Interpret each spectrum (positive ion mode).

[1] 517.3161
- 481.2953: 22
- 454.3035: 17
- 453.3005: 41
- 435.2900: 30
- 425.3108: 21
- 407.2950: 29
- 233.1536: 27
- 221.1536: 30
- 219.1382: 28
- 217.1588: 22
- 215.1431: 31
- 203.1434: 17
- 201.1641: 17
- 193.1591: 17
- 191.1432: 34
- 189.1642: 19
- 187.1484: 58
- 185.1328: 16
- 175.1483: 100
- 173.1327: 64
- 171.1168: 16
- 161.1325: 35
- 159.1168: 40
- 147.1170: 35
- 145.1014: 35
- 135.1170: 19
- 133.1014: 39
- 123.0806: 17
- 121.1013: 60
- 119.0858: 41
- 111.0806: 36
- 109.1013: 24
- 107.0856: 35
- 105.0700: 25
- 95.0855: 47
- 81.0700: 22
Level 3: related to the [M+H]+ ion of ilexgeninA, CC1CCC2(C(=O)O)CCC3(C)C(=CCC4C5(C)CCC(O)C(C)(C(=O)O)C5CCC43C)C2C1(C)O, with +O -H2 (+13.9793 Da). Ion C30H45O7+, neutral C30H44O7. Most simply CH2 oxidized to a carbonyl, position undetermined. The link is tentative. RT = 267 s.
Assigned peaks: 481.2953 C30H41O5+; 453.3005 C29H41O4+; 435.2900 C29H39O3+; 407.2950 C28H39O2+; 233.1536 C15H21O2+; 221.1536 C14H21O2+; 219.1382 C14H19O2+; 215.1431 C15H19O+; 203.1434 C14H19O+; 201.1641 C15H21+; 193.1591 C13H21O+; 191.1432 C13H19O+; 189.1642 C14H21+; 187.1484 C14H19+; 185.1328 C14H17+; 175.1483 C13H19+; 173.1327 C13H17+; 171.1168 C13H15+; 161.1325 C12H17+; 159.1168 C12H15+; 147.1170 C11H15+; 145.1014 C11H13+; 135.1170 C10H15+; 133.1014 C10H13+; 123.0806 C8H11O+; 119.0858 C9H11+; 109.1013 C8H13+; 107.0856 C8H11+; 105.0700 C8H9+; 95.0855 C7H11+; 81.0700 C6H9+

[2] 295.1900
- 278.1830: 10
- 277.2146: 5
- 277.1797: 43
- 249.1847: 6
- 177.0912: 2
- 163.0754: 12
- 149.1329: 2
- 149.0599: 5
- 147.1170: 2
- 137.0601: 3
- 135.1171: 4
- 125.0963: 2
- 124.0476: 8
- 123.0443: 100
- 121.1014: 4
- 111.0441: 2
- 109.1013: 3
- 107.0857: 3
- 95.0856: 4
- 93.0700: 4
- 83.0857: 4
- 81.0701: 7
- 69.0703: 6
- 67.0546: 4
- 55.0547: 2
Ion C17H27O4+, likely [M+H]+ of C17H26O4; structure open. (p = 0.99). RT = 272 s.
Possible structures for C17H26O4 [M+H]+ (probability): O=C(O)CCCCCCCCCCc1cc(O)cc(O)c1 (in silico), p=0.20; 11-(3,4-dihydroxyphenyl)undecanoic acid, O=C(O)CCCCCCCCCCc1ccc(O)c(O)c1, p=0.04; not listed, p=0.76
Assigned peaks: 277.1797 C17H25O3+; 249.1847 C16H25O2+; 163.0754 C10H11O2+; 149.0599 C9H9O2+; 135.1171 C10H15+; 123.0443 C7H7O2+; 95.0856 C7H11+; 83.0857 C6H11+; 81.0701 C6H9+; 69.0703 C5H9+; 67.0546 C5H7+

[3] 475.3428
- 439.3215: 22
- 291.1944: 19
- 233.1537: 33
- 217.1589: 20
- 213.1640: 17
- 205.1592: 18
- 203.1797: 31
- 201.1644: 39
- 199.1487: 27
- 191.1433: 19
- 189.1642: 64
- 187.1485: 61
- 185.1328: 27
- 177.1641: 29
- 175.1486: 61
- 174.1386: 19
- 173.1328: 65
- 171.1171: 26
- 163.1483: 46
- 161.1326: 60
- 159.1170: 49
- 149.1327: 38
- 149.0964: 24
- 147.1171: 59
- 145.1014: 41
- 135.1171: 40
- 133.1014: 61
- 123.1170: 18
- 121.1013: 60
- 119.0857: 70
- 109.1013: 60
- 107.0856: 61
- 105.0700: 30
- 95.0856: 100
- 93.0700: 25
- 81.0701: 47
Ion C29H47O5+, likely [M+H]+ of C29H46O5; structure open. (p = 0.74). RT = 268 s.
Assigned peaks: 439.3215 C29H43O3+; 291.1944 C18H27O3+; 233.1537 C15H21O2+; 217.1589 C15H21O+; 213.1640 C16H21+; 205.1592 C14H21O+; 203.1797 C15H23+; 201.1644 C15H21+; 199.1487 C15H19+; 191.1433 C13H19O+; 189.1642 C14H21+; 187.1485 C14H19+; 185.1328 C14H17+; 177.1641 C13H21+; 175.1486 C13H19+; 173.1328 C13H17+; 171.1171 C13H15+; 163.1483 C12H19+; 161.1326 C12H17+; 159.1170 C12H15+; 149.1327 C11H17+; 149.0964 C10H13O+; 147.1171 C11H15+; 145.1014 C11H13+; 135.1171 C10H15+; 133.1014 C10H13+; 123.1170 C9H15+; 119.0857 C9H11+; 109.1013 C8H13+; 107.0856 C8H11+; 105.0700 C8H9+; 95.0856 C7H11+; 93.0700 C7H9+; 81.0701 C6H9+

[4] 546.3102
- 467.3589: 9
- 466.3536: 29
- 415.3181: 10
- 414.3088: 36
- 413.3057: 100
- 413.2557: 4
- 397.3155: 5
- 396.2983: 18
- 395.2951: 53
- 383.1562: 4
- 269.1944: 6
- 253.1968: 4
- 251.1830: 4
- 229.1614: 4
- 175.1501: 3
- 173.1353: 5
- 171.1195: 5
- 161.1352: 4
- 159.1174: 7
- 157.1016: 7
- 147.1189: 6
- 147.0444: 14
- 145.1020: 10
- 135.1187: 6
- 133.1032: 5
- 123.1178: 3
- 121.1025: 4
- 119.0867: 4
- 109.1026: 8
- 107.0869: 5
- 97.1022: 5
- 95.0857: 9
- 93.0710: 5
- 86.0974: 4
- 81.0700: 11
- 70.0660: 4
Composition C27H48NO8S+; not identified further. Likely class: Steroids and steroid derivatives. (p = 0.97). RT = 271 s.
Assigned peaks: 466.3536 C27H48NO5+; 413.3057 C24H45O3S+; 397.3155 C24H45O2S+; 395.2951 C24H43O2S+; 269.1944 C16H29OS+; 173.1353 C10H21S+; 171.1195 C10H19S+; 161.1352 C9H21S+; 159.1174 C12H15+; 157.1016 C12H13+; 147.0444 C9H7O2+; 145.1020 C11H13+; 109.1026 C8H13+; 107.0869 C8H11+; 97.1022 C7H13+; 95.0857 C7H11+; 93.0710 C7H9+; 81.0700 C6H9+

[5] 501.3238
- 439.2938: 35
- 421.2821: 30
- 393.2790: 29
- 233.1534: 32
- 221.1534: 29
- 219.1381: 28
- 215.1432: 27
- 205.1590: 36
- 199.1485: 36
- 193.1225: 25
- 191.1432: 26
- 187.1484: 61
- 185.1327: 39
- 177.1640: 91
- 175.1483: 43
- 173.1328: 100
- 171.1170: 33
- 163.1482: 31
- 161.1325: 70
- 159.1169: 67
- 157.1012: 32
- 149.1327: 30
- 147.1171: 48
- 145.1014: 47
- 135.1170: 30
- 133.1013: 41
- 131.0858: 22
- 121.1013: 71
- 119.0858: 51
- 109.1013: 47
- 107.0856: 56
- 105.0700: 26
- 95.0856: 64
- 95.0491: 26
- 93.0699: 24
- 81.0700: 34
Composition C30H45O6+; not identified further. (p = 1.00). RT = 259 s.
Assigned peaks: 393.2790 C27H37O2+; 233.1534 C15H21O2+; 221.1534 C14H21O2+; 219.1381 C14H19O2+; 215.1432 C15H19O+; 205.1590 C14H21O+; 199.1485 C15H19+; 193.1225 C12H17O2+; 191.1432 C13H19O+; 187.1484 C14H19+; 185.1327 C14H17+; 177.1640 C13H21+; 175.1483 C13H19+; 173.1328 C13H17+; 171.1170 C13H15+; 163.1482 C12H19+; 161.1325 C12H17+; 159.1169 C12H15+; 157.1012 C12H13+; 149.1327 C11H17+; 147.1171 C11H15+; 145.1014 C11H13+; 135.1170 C10H15+; 133.1013 C10H13+; 131.0858 C10H11+; 119.0858 C9H11+; 109.1013 C8H13+; 107.0856 C8H11+; 105.0700 C8H9+; 95.0856 C7H11+; 95.0491 C6H7O+; 93.0699 C7H9+; 81.0700 C6H9+

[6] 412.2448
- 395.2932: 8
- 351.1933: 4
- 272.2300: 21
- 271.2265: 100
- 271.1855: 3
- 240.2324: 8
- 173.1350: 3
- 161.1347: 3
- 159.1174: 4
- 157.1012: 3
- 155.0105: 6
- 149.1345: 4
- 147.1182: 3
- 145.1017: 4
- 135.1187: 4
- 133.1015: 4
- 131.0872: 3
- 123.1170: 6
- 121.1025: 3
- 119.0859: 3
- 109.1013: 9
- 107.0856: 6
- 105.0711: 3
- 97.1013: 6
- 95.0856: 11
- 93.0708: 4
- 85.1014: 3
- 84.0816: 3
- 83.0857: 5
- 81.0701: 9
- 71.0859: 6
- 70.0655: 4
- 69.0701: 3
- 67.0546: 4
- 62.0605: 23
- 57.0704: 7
LPE 13:0, C18H38NO7P, [M+H]+; lysophosphatidylethanolamine by its class-specific fragments. RT = 276 s.
Assigned peaks: 271.2265 C16H31O3+; 240.2324 C15H30NO+; 159.1174 C12H15+; 155.0105 C3H8O5P+; 145.1017 C11H13+; 123.1170 C9H15+; 109.1013 C8H13+; 107.0856 C8H11+; 97.1013 C7H13+; 95.0856 C7H11+; 83.0857 C6H11+; 81.0701 C6H9+; 71.0859 C5H11+; 62.0605 C2H8NO+; 57.0704 C4H9+

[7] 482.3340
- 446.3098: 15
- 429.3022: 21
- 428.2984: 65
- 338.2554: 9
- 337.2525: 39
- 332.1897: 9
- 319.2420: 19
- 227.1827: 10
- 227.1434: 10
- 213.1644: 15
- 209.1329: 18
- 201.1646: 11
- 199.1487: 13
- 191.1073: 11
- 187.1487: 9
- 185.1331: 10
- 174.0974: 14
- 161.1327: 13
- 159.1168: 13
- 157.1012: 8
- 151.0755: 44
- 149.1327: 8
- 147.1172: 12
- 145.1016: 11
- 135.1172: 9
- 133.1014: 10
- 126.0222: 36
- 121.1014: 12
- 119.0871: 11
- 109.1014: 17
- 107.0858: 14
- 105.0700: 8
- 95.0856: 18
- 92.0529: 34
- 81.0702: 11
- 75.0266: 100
Ion C27H48NO4S+, likely [M+H]+ of C27H47NO4S; structure open. (p = 0.94). RT = 272 s.
Possible structures for C27H47NO4S [M+H]+ (probability): CSCCNC(=O)CCC(C)C1CCC2C3C(O)CC4CC(O)CCC4(C)C3CC(O)C12C, p=0.45; CSCCNC(=O)CCC(C)C1CCC2C3C(O)C(O)C4CC(O)CCC4(C)C3CCC12C, p=0.14; CSCCNC(=O)CCC(C)C1C(O)CC2C3C(O)CC4CC(O)CCC4(C)C3CCC21C (in silico), p=0.03; not listed, p=0.38
Assigned peaks: 446.3098 C27H44NO2S+; 428.2984 C27H42NOS+; 337.2525 C24H33O+; 332.1897 C16H30NO4S+; 319.2420 C24H31+; 227.1827 C14H27S+; 227.1434 C16H19O+; 213.1644 C16H21+; 209.1329 C16H17+; 201.1646 C15H21+; 199.1487 C15H19+; 191.1073 C12H15O2+; 187.1487 C14H19+; 185.1331 C14H17+; 161.1327 C12H17+; 159.1168 C12H15+; 157.1012 C12H13+; 151.0755 C9H11O2+; 149.1327 C11H17+; 147.1172 C11H15+; 145.1016 C11H13+; 135.1172 C10H15+; 133.1014 C10H13+; 126.0222 C2H8NO3S+; 109.1014 C8H13+; 107.0858 C8H11+; 105.0700 C8H9+; 95.0856 C7H11+; 92.0529 C3H10NS+; 81.0702 C6H9+; 75.0266 C3H7S+

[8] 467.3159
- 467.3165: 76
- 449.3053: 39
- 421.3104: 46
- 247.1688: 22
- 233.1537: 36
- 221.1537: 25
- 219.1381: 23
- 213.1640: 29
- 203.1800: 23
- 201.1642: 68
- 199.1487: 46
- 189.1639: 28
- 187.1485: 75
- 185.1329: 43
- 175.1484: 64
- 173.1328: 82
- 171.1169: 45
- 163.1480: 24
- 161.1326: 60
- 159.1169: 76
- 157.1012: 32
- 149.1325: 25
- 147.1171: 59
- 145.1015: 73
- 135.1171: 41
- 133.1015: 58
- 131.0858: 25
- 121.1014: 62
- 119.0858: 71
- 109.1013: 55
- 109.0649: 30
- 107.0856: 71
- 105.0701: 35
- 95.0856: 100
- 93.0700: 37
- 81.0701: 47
Level 3: related to the [M+H-H2O]+ ion of enoxolone, CC1(C(=O)O)CCC2(C)CCC3(C)C(=CC(=O)C4C5(C)CCC(O)C(C)(C)C5CCC43C)C2C1, with +O -H2 (+13.9793 Da). Ion formula C30H43O4+. Most simply CH2 oxidized to a carbonyl, position undetermined. The formula is firmer than the structure. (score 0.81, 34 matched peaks). RT = 271 s.
Assigned peaks: 467.3165 C30H43O4+ (precursor); 449.3053 C30H41O3+; 421.3104 C29H41O2+; 201.1642 C15H21+; 199.1487 C15H19+; 189.1639 C14H21+; 187.1485 C14H19+; 185.1329 C14H17+; 175.1484 C13H19+; 173.1328 C13H17+; 171.1169 C13H15+; 163.1480 C12H19+; 161.1326 C12H17+; 159.1169 C12H15+; 157.1012 C12H13+; 149.1325 C11H17+; 147.1171 C11H15+; 145.1015 C11H13+; 135.1171 C10H15+; 133.1015 C10H13+; 131.0858 C10H11+; 119.0858 C9H11+; 109.1013 C8H13+; 109.0649 C7H9O+; 107.0856 C8H11+; 105.0701 C8H9+; 95.0856 C7H11+; 93.0700 C7H9+; 81.0701 C6H9+

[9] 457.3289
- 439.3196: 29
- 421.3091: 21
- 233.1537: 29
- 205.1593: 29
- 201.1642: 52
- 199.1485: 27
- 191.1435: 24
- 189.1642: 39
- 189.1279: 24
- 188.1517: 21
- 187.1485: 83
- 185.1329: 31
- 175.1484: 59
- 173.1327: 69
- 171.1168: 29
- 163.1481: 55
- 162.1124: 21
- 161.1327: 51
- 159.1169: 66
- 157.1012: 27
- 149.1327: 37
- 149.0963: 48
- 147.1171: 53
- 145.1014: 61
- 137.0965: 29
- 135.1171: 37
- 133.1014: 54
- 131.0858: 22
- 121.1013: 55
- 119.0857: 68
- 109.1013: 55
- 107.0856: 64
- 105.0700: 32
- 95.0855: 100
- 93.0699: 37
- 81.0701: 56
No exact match. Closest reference: Asiatic Acid, CC1CCC2(C(=O)O)CCC3(C)C(=CCC4C5(C)CC(O)C(O)C(C)(CO)C5CCC43C)C2C1C ([M+H-H2O]+ 471.3469), shifted by -14.0157 (-CH2). That gives C29H45O4+. The scaffold is a hypothesis. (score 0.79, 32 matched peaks). RT = 260 s.
Assigned peaks: 439.3196 C29H43O3+; 421.3091 C29H41O2+; 233.1537 C15H21O2+; 205.1593 C14H21O+; 201.1642 C15H21+; 199.1485 C15H19+; 191.1435 C13H19O+; 189.1642 C14H21+; 187.1485 C14H19+; 185.1329 C14H17+; 175.1484 C13H19+; 173.1327 C13H17+; 171.1168 C13H15+; 163.1481 C12H19+; 161.1327 C12H17+; 159.1169 C12H15+; 157.1012 C12H13+; 149.1327 C11H17+; 147.1171 C11H15+; 145.1014 C11H13+; 135.1171 C10H15+; 133.1014 C10H13+; 131.0858 C10H11+; 119.0857 C9H11+; 109.1013 C8H13+; 107.0856 C8H11+; 105.0700 C8H9+; 95.0855 C7H11+; 93.0699 C7H9+; 81.0701 C6H9+

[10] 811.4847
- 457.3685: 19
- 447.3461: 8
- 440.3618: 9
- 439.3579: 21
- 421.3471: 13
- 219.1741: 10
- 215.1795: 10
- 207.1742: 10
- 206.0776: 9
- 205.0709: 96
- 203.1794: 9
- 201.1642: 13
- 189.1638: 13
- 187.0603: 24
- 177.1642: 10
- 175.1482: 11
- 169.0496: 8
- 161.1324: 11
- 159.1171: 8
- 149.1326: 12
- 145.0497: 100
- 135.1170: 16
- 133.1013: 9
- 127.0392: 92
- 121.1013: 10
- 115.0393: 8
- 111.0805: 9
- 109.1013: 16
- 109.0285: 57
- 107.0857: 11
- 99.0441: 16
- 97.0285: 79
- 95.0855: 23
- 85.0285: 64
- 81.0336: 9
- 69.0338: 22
Ion C43H71O14+, likely [M+H]+ of C43H70O14; structure open. Likely class: Prenol lipids. (p = 0.99). RT = 269 s.
Assigned peaks: 457.3685 C30H49O3+; 447.3461 C28H47O4+; 439.3579 C30H47O2+; 421.3471 C30H45O+; 219.1741 C15H23O+; 215.1795 C16H23+; 207.1742 C14H23O+; 205.0709 C8H13O6+; 203.1794 C15H23+; 201.1642 C15H21+; 189.1638 C14H21+; 187.0603 C8H11O5+; 177.1642 C13H21+; 175.1482 C13H19+; 169.0496 C8H9O4+; 161.1324 C12H17+; 159.1171 C12H15+; 149.1326 C11H17+; 145.0497 C6H9O4+; 135.1170 C10H15+; 133.1013 C10H13+; 127.0392 C6H7O3+; 115.0393 C5H7O3+; 111.0805 C7H11O+; 109.1013 C8H13+; 109.0285 C6H5O2+; 107.0857 C8H11+; 99.0441 C5H7O2+; 97.0285 C5H5O2+; 95.0855 C7H11+; 85.0285 C4H5O2+; 81.0336 C5H5O+; 69.0338 C4H5O+

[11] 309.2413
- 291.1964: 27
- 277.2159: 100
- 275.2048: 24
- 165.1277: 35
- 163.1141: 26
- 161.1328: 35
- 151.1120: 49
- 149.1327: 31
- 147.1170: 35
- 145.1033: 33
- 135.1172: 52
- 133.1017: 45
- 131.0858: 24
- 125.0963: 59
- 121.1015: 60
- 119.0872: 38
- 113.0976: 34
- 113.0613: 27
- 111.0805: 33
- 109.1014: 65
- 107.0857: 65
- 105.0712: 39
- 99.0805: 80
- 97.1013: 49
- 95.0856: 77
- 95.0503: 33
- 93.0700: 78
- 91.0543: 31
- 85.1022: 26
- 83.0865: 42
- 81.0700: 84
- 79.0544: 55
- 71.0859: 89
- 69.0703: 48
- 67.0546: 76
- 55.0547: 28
Composition C19H33O3+; not identified further. (p = 1.00). RT = 272 s.
Assigned peaks: 277.2159 C18H29O2+; 165.1277 C11H17O+; 161.1328 C12H17+; 151.1120 C10H15O+; 149.1327 C11H17+; 147.1170 C11H15+; 135.1172 C10H15+; 133.1017 C10H13+; 131.0858 C10H11+; 125.0963 C8H13O+; 111.0805 C7H11O+; 109.1014 C8H13+; 107.0857 C8H11+; 105.0712 C8H9+; 99.0805 C6H11O+; 97.1013 C7H13+; 95.0856 C7H11+; 95.0503 C6H7O+; 93.0700 C7H9+; 91.0543 C7H7+; 85.1022 C6H13+; 83.0865 C6H11+; 81.0700 C6H9+; 79.0544 C6H7+; 71.0859 C5H11+; 69.0703 C5H9+; 67.0546 C5H7+; 55.0547 C4H7+

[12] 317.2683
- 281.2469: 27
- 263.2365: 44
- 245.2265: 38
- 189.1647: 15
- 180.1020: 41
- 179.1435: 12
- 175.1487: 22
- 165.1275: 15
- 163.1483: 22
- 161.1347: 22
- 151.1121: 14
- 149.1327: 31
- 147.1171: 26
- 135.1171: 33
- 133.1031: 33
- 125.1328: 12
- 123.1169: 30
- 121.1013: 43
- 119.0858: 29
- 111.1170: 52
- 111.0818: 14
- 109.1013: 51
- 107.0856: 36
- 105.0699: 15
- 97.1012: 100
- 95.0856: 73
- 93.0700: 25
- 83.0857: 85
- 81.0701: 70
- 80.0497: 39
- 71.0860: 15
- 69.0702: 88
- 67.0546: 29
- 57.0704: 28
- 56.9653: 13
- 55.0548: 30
Ion C18H37O4+, likely [M+H]+ of C18H36O4; structure open. Likely class: Fatty Acyls. (p = 0.97). RT = 274 s.
Assigned peaks: 281.2469 C18H33O2+; 263.2365 C18H31O+; 245.2265 C18H29+; 165.1275 C11H17O+; 163.1483 C12H19+; 151.1121 C10H15O+; 149.1327 C11H17+; 147.1171 C11H15+; 135.1171 C10H15+; 125.1328 C9H17+; 123.1169 C9H15+; 119.0858 C9H11+; 111.1170 C8H15+; 111.0818 C7H11O+; 109.1013 C8H13+; 107.0856 C8H11+; 105.0699 C8H9+; 97.1012 C7H13+; 95.0856 C7H11+; 93.0700 C7H9+; 83.0857 C6H11+; 81.0701 C6H9+; 71.0860 C5H11+; 69.0702 C5H9+; 67.0546 C5H7+; 57.0704 C4H9+; 55.0548 C4H7+

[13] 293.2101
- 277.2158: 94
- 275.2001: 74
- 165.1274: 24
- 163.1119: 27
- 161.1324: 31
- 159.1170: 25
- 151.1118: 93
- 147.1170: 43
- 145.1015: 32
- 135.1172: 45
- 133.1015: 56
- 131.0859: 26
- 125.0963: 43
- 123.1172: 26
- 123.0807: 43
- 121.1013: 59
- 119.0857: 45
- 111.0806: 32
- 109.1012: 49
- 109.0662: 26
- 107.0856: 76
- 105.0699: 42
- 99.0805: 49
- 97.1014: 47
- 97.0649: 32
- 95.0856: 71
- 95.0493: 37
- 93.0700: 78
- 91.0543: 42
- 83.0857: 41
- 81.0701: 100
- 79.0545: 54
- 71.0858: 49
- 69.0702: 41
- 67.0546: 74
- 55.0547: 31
Not annotated. RT = 265 s

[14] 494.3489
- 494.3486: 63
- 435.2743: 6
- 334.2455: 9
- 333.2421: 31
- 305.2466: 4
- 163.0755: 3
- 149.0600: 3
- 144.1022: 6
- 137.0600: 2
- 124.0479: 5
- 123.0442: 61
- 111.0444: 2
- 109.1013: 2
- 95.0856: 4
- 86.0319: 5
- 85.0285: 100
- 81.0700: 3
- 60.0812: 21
Level 3: CAR 21:4;O2 | C28H47NO6 | [M+H]+. RT = 276 s.
Assigned peaks: 494.3486 C28H48NO6+ (precursor); 435.2743 C25H39O6+; 333.2421 C21H33O3+; 144.1022 C7H14NO2+; 123.0442 C7H7O2+; 95.0856 C7H11+; 85.0285 C4H5O2+; 60.0812 C3H10N+

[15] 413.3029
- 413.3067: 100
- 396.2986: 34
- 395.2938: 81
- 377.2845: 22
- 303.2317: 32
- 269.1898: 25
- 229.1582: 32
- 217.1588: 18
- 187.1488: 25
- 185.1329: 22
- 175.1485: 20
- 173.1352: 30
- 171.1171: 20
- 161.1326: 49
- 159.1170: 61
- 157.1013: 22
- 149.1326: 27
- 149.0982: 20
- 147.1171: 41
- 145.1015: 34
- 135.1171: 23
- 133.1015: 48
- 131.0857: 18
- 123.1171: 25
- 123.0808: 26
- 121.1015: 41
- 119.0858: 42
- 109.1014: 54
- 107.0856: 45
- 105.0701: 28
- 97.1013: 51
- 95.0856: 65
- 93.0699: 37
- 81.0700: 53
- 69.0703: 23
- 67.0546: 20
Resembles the [M+H-H2O]+ spectrum of 9-acetyl-17-hydroxy-10,14-dimethyl-20-oxahexacyclo[11.9.0.0<2,10>.0<4,9>.0<14, 19>.0<19,21>]docosane (CC(=O)C12CCCCC1CC1C3CC4OC45CC(O)CCC5(C)C3CCC12C, m/z 369.2788); the precursor differs by +C2H4O. That gives C27H41O3+. The formula is firmer than the structure. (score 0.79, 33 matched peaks). RT = 263 s.
Assigned peaks: 413.3067 C27H41O3+ (precursor); 395.2938 C27H39O2+; 377.2845 C27H37O+; 269.1898 C19H25O+; 229.1582 C16H21O+; 217.1588 C15H21O+; 187.1488 C14H19+; 185.1329 C14H17+; 175.1485 C13H19+; 171.1171 C13H15+; 161.1326 C12H17+; 159.1170 C12H15+; 157.1013 C12H13+; 149.1326 C11H17+; 147.1171 C11H15+; 145.1015 C11H13+; 135.1171 C10H15+; 133.1015 C10H13+; 131.0857 C10H11+; 123.0808 C8H11O+; 119.0858 C9H11+; 109.1014 C8H13+; 107.0856 C8H11+; 105.0701 C8H9+; 95.0856 C7H11+; 93.0699 C7H9+; 81.0700 C6H9+; 67.0546 C5H7+

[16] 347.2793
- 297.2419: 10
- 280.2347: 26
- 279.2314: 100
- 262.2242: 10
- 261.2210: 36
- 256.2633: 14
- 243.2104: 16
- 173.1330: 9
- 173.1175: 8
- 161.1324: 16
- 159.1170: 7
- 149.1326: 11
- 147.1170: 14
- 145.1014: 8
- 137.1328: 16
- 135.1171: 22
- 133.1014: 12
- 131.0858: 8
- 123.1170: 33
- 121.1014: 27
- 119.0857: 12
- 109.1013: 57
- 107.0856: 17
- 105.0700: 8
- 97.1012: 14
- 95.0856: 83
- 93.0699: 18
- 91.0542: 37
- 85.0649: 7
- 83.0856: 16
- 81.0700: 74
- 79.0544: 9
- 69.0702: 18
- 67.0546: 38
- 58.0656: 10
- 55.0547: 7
Ion C19H39O5+, likely [M+H]+ of C19H38O5; structure open. Likely class: Fatty Acyls. (p = 0.98). RT = 268 s.
Possible structures for C19H38O5 [M+H]+ (probability): methyl 9,10,18-trihydroxyoctadecanoate, COC(=O)CCCCCCCC(O)C(O)CCCCCCCCO, p=0.04; 9,18-dihydroxy-10-methoxyoctadecanoic acid, COC(CCCCCCCCO)C(O)CCCCCCCC(=O)O, p=0.04; 10,18-dihydroxy-9-methoxyoctadecanoic acid, COC(CCCCCCCC(=O)O)C(O)CCCCCCCCO, p=0.04; not listed, p=0.88
Assigned peaks: 297.2419 C18H33O3+; 279.2314 C18H31O2+; 261.2210 C18H29O+; 243.2104 C18H27+; 173.1330 C13H17+; 173.1175 C9H17O3+; 161.1324 C12H17+; 159.1170 C12H15+; 149.1326 C11H17+; 147.1170 C11H15+; 145.1014 C11H13+; 137.1328 C10H17+; 135.1171 C10H15+; 133.1014 C10H13+; 131.0858 C10H11+; 123.1170 C9H15+; 119.0857 C9H11+; 109.1013 C8H13+; 107.0856 C8H11+; 105.0700 C8H9+; 97.1012 C7H13+; 95.0856 C7H11+; 93.0699 C7H9+; 91.0542 C7H7+; 85.0649 C5H9O+; 83.0856 C6H11+; 81.0700 C6H9+; 79.0544 C6H7+; 69.0702 C5H9+; 67.0546 C5H7+; 55.0547 C4H7+

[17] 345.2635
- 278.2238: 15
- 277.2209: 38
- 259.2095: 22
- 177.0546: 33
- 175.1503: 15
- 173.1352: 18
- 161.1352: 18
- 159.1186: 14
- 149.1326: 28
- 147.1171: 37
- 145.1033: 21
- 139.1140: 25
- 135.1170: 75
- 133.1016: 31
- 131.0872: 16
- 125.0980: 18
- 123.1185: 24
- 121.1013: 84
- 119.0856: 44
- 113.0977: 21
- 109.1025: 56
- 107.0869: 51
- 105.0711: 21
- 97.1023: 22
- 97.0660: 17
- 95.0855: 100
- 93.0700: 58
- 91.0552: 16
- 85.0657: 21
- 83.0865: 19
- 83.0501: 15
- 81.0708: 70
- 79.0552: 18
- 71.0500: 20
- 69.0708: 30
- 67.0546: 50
Ion C19H37O5+, likely [M+H]+ of C19H36O5; structure open. (p = 0.97). RT = 263 s.
Assigned peaks: 149.1326 C11H17+; 147.1171 C11H15+; 135.1170 C10H15+; 133.1016 C10H13+; 119.0856 C9H11+; 109.1025 C8H13+; 107.0869 C8H11+; 105.0711 C8H9+; 97.1023 C7H13+; 97.0660 C6H9O+; 95.0855 C7H11+; 93.0700 C7H9+; 91.0552 C7H7+; 85.0657 C5H9O+; 83.0865 C6H11+; 83.0501 C5H7O+; 81.0708 C6H9+; 79.0552 C6H7+; 71.0500 C4H7O+; 69.0708 C5H9+; 67.0546 C5H7+

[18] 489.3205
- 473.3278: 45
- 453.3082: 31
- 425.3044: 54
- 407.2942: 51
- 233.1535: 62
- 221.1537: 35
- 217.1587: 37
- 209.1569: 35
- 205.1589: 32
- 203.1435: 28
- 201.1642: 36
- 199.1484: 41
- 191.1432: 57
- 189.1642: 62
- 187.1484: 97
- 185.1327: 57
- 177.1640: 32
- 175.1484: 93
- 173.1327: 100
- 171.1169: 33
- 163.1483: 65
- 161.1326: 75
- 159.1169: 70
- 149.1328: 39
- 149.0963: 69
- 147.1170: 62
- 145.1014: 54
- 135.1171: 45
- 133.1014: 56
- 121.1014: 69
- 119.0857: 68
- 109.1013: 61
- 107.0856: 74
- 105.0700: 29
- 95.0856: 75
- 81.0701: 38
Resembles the [M+H]+ spectrum of Bridgesigenin A (CC1(CO)CC2C3=CCC4C5(C)CCC(O)C(C)(C)C5CCC4(C)C3(C)C3CC2(CC1O)C(=O)O3, m/z 487.3418); the precursor differs by +O -CH2. Likely C29H44O6, observed as [M+H]+. The link is tentative. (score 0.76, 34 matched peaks). RT = 275 s.
Assigned peaks: 425.3044 C28H41O3+; 233.1535 C15H21O2+; 217.1587 C15H21O+; 205.1589 C14H21O+; 203.1435 C14H19O+; 201.1642 C15H21+; 199.1484 C15H19+; 191.1432 C13H19O+; 189.1642 C14H21+; 187.1484 C14H19+; 185.1327 C14H17+; 177.1640 C13H21+; 175.1484 C13H19+; 173.1327 C13H17+; 171.1169 C13H15+; 163.1483 C12H19+; 161.1326 C12H17+; 159.1169 C12H15+; 149.1328 C11H17+; 149.0963 C10H13O+; 147.1170 C11H15+; 145.1014 C11H13+; 135.1171 C10H15+; 133.1014 C10H13+; 119.0857 C9H11+; 109.1013 C8H13+; 107.0856 C8H11+; 105.0700 C8H9+

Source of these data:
Sample origin: Mus musculus
Acquired on: Q-Exactive
Preparation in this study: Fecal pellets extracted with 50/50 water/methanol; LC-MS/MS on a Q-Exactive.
Sample: cage: 4; treatment: room air control; genotype: LDLR knockout; setting: On counter; material: feces; latitude and longitude as deposited: 32.84 N, 117.26 W; medium: high-fat diet; extract: 50/50 water/methanol; dose: 8 weeks; time: collection 1
Title: Mouse Fecal Metabolites
